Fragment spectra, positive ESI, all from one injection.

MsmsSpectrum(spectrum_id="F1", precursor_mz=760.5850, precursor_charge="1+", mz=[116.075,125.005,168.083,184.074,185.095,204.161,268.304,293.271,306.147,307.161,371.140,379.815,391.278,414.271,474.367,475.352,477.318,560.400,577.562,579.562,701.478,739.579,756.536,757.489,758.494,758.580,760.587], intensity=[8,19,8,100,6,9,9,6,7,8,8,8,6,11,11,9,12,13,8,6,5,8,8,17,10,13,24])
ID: Lipid: PC 34:1 (C42H82NO8P, [M+H]+). Retention 10.4 min.
Peak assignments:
- 184.074 = C5H15NO4P+
- 204.161 = C10H22NO3+
- 306.147 = C13H25NO5P+

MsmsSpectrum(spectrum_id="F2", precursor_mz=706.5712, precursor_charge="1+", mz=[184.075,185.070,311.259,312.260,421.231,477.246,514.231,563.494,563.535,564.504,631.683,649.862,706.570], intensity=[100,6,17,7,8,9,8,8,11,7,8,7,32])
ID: Lipid: PC O-31:0 (C39H80NO7P, [M+H]+). Retention 14.2 min.
Peak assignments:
- 311.259 = C19H35O3+
- 706.570 = C39H81NO7P+ (precursor)

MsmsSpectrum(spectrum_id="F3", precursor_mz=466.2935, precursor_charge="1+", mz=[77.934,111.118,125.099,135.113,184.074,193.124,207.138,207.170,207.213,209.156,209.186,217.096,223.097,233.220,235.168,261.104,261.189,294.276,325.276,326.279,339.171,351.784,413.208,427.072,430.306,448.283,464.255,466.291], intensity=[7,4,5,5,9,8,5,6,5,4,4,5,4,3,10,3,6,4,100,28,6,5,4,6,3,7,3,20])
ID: The ion is C22H45NO7P+. Likely class: Glycerophospholipids. Confidence 0.99. Retention 7.3 min.
Peak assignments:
- 111.118 = C8H15+
- 184.074 = C5H15NO4P+
- 193.124 = C12H17O2+
- 207.138 = C13H19O2+
- 209.156 = C13H21O2+
- 235.168 = C15H23O2+
- 325.276 = C20H37O3+
- 448.283 = C22H43NO6P+ (loss of H2O)
- 466.291 = C22H45NO7P+ (precursor)

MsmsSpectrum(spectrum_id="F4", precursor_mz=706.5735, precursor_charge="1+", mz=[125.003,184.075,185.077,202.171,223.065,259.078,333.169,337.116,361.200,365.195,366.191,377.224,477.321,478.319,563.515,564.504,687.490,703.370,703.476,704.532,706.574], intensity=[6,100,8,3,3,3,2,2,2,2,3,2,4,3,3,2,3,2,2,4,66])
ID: Level 3: PC O-31:0 | C39H80NO7P | [M+H]+. Retention 10.3 min.

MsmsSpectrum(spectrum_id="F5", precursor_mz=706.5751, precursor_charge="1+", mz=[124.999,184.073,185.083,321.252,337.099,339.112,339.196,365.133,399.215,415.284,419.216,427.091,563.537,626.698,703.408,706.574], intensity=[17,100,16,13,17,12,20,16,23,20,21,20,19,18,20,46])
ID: Level 3: PC O-31:0 | C39H80NO7P | [M+H]+. Retention 8.6 min.
Peak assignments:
- 124.999 = C2H6O4P+
- 184.073 = C5H15NO4P+
- 415.284 = C19H44O7P+
- 706.574 = C39H81NO7P+ (precursor)

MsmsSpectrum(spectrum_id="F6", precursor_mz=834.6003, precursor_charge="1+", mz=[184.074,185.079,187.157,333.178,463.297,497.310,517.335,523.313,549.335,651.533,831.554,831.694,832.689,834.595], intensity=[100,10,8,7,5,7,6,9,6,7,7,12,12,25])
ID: [M+H]+ of PC 40:6, C48H84NO8P (rule-based lipid annotation). Retention 9.6 min.
Peak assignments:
- 184.074 = C5H15NO4P+
- 463.297 = C27H44O4P+
- 549.335 = C31H50O6P+
- 834.595 = C48H85NO8P+ (precursor)

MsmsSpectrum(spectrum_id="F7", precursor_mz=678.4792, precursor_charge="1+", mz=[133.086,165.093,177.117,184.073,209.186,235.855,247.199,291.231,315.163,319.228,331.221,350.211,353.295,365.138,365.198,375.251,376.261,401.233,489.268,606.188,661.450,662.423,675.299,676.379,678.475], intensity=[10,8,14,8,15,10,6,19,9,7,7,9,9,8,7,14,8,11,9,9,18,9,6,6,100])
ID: C34H65N5NaO7+ fits the precursor and fragments; [M+Na]+ of C34H65N5O7. Structure not assigned. Retention 8.1 min.
Peak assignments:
- 165.093 = C10H13O2+
- 319.228 = C20H31O3+
- 401.233 = C22H34NaO5+
- 661.450 = C34H62N4NaO7+ (loss of NH3)
- 678.475 = C34H65N5NaO7+ (precursor)

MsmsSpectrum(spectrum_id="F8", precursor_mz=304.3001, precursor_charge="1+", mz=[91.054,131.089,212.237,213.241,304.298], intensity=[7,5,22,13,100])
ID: The ion is C21H38N+. Likely class: Benzene and substituted derivatives. Confidence 1.00. Retention 13.8 min.
Peak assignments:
- 91.054 = C7H7+
- 212.237 = C14H30N+ (loss of C7H8)
- 304.298 = C21H38N+ (precursor)

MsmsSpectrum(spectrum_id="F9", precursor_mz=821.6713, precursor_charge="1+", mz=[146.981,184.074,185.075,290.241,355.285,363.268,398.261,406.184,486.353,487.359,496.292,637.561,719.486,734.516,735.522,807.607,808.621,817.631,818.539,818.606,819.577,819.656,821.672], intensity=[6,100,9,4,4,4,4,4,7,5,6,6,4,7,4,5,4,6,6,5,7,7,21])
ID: The ion is C45H94N2O8P+. Likely class: Glycerophospholipids. Confidence 0.99. Retention 10.5 min.
Peak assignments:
- 184.074 = C5H15NO4P+
- 486.353 = C23H53NO7P+
- 637.561 = C35H78N2O5P+
- 821.672 = C45H94N2O8P+ (precursor)

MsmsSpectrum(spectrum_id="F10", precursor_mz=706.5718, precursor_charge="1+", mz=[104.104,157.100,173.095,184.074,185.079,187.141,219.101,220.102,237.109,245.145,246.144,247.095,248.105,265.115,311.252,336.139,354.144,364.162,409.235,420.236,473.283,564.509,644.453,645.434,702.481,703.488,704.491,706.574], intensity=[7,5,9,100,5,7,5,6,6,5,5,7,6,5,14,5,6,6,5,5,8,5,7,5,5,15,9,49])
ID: Lipid: PC O-31:0 (C39H80NO7P, [M+H]+). Retention 11.0 min.
Peak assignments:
- 173.095 = C12H13O+
- 184.074 = C5H15NO4P+
- 219.101 = C13H15O3+
- 248.105 = C10H19NO4P+
- 409.235 = C19H38O7P+
- 564.509 = C32H71NO4P+
- 706.574 = C39H81NO7P+ (precursor)

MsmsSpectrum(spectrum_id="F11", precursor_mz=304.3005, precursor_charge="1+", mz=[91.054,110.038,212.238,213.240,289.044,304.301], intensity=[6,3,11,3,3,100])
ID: The ion is C21H38N+. Likely class: Benzene and substituted derivatives. Confidence 1.00. Retention 12.2 min.
Peak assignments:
- 91.054 = C7H7+
- 212.238 = C14H30N+ (loss of C7H8)
- 304.301 = C21H38N+ (precursor)

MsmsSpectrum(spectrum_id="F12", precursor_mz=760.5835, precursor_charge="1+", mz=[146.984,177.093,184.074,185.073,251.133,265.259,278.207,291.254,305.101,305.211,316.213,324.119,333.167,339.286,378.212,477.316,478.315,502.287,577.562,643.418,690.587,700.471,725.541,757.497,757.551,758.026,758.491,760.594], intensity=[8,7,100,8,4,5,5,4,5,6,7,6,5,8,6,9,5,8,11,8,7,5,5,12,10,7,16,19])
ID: Likely formula C42H82NO8P ([M+H]+, ion C42H83NO8P+). Likely class: Glycerophospholipids. Confidence 0.93. Retention 10.3 min.
Peak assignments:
- 146.984 = C4H4O4P+
- 184.074 = C5H15NO4P+
- 291.254 = C16H35O4+
- 305.211 = C19H29O3+
- 316.213 = C16H30NO5+
- 324.119 = C12H23NO7P+
- 760.594 = C42H83NO8P+ (precursor)

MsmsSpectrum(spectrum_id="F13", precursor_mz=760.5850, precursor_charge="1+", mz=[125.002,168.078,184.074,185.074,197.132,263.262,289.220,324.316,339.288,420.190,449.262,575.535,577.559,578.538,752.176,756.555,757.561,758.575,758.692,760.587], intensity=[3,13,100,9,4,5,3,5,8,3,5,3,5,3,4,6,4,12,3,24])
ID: Lipid: PC 34:1 (C42H82NO8P, [M+H]+). Retention 9.8 min.
Peak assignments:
- 168.078 = C5H15NO3P+
- 184.074 = C5H15NO4P+
- 197.132 = C15H17+
- 339.288 = C21H39O3+
- 760.587 = C42H83NO8P+ (precursor)

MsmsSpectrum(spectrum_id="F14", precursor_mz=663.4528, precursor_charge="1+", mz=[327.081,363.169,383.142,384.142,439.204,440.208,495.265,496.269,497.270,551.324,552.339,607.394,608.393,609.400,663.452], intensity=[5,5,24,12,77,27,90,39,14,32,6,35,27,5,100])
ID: [M+H]+, C42H63O4P, CC(C)(C)c1ccc(OP(=O)(Oc2ccc(C(C)(C)C)cc2C(C)(C)C)Oc2ccc(C(C)(C)C)cc2C(C)(C)C)c(C(C)(C)C)c1, Tris(2,4-di-tert-butylphenyl)phosphate [level 2]. Compound class: Organic acids and derivatives > Organic phosphoric acids and derivatives. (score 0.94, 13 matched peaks). Retention 12.7 min.
Peak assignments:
- 383.142 = C22H24O4P+
- 439.204 = C26H32O4P+
- 495.265 = C30H40O4P+
- 607.394 = C38H56O4P+ (loss of C4H8)
- 663.452 = C42H64O4P+ (precursor)

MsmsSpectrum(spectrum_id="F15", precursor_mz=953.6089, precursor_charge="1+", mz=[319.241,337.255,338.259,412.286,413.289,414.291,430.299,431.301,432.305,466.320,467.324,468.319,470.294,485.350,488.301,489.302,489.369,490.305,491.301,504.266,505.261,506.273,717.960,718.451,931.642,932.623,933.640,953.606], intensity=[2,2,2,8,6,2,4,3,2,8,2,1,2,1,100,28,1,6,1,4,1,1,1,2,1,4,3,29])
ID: The ion is C52H86N2NaO12+. Likely class: Steroids and steroid derivatives. Confidence 1.00. Retention 5.7 min.

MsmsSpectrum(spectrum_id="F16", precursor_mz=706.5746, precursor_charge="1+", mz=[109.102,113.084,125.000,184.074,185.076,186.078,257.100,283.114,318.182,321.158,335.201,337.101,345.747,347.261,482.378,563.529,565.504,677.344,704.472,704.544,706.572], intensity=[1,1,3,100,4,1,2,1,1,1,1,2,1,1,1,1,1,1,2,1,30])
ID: Lipid: PC O-31:0 (C39H80NO7P, [M+H]+). Retention 9.8 min.
Peak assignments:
- 184.074 = C5H15NO4P+
- 706.572 = C39H81NO7P+ (precursor)

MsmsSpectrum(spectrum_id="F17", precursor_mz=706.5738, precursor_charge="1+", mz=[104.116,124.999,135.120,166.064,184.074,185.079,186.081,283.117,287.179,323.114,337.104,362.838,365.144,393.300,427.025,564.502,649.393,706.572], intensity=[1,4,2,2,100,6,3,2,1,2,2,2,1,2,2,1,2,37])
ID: ether phosphatidylcholine; PC O-31:0; C39H80NO7P; [M+H]+. Retention 9.8 min.
Peak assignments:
- 124.999 = C2H6O4P+
- 184.074 = C5H15NO4P+
- 706.572 = C39H81NO7P+ (precursor)

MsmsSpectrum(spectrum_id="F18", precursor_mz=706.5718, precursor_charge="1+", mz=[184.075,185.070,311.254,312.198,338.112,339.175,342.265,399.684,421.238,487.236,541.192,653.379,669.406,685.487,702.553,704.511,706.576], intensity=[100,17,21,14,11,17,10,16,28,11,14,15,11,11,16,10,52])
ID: Level 3: PC O-31:0 | C39H80NO7P | [M+H]+. Retention 8.6 min.
Peak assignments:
- 342.265 = C19H36NO4+
- 706.576 = C39H81NO7P+ (precursor)

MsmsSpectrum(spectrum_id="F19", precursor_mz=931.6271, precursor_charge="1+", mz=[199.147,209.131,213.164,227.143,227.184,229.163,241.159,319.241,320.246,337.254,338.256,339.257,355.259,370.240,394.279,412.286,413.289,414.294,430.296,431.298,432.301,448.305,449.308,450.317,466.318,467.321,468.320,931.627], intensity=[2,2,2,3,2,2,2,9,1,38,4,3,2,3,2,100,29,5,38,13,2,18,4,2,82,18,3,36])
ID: The ion is C52H87N2O12+. Likely class: Steroids and steroid derivatives. Confidence 1.00. Retention 5.7 min.
Peak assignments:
- 337.254 = C24H33O+
- 412.286 = C26H38NO3+
- 430.296 = C26H40NO4+
- 448.305 = C26H42NO5+
- 466.318 = C26H44NO6+
- 931.627 = C52H87N2O12+ (precursor)

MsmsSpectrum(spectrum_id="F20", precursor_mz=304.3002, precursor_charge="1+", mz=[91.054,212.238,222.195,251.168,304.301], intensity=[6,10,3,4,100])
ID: The ion is C21H38N+. Likely class: Benzene and substituted derivatives. Confidence 1.00. Retention 11.7 min.
Peak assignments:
- 91.054 = C7H7+
- 212.238 = C14H30N+ (loss of C7H8)
- 304.301 = C21H38N+ (precursor)

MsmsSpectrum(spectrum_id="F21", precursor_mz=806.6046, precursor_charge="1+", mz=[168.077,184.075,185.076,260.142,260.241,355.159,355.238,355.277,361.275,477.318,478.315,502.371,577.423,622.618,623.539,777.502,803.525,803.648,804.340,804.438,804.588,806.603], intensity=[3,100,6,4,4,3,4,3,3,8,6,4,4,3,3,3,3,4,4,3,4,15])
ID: Formula only (level 4): ion C47H85NO7P+; adduct uncertain. Retention 10.3 min.
Peak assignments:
- 355.238 = C20H36O3P+
- 806.603 = C47H85NO7P+ (precursor)

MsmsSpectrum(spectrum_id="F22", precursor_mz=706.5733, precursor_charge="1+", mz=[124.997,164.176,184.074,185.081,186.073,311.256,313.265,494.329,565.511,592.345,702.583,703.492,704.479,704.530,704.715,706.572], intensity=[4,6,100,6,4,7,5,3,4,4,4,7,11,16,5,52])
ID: ether phosphatidylcholine; PC O-31:0; C39H80NO7P; [M+H]+. Retention 10.9 min.
Peak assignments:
- 184.074 = C5H15NO4P+
- 185.081 = C9H13O4+
- 311.256 = C19H35O3+
- 706.572 = C39H81NO7P+ (precursor)

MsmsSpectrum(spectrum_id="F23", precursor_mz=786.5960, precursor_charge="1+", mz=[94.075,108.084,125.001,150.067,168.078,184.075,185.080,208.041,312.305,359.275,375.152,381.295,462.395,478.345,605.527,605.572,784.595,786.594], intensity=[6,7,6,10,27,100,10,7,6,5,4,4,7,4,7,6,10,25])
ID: Level 3: PC 36:2 | C44H84NO8P | [M+H]+. Sum composition; the individual chains are not resolved. Retention 10.2 min.
Peak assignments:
- 125.001 = C2H6O4P+
- 168.078 = C5H15NO3P+
- 359.275 = C27H35+
- 462.395 = C29H52NO3+
- 786.594 = C44H85NO8P+ (precursor)

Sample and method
Source: Tunicata
Instrument: Bruker Maxis qTOF
Preparation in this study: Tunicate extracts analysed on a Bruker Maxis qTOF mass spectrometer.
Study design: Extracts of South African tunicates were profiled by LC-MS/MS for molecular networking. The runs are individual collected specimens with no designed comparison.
Run details: material: tunicate extract; setting: South Africa marine collection; method: Bruker Maxis qTOF
Study: South African Tunicate Collection
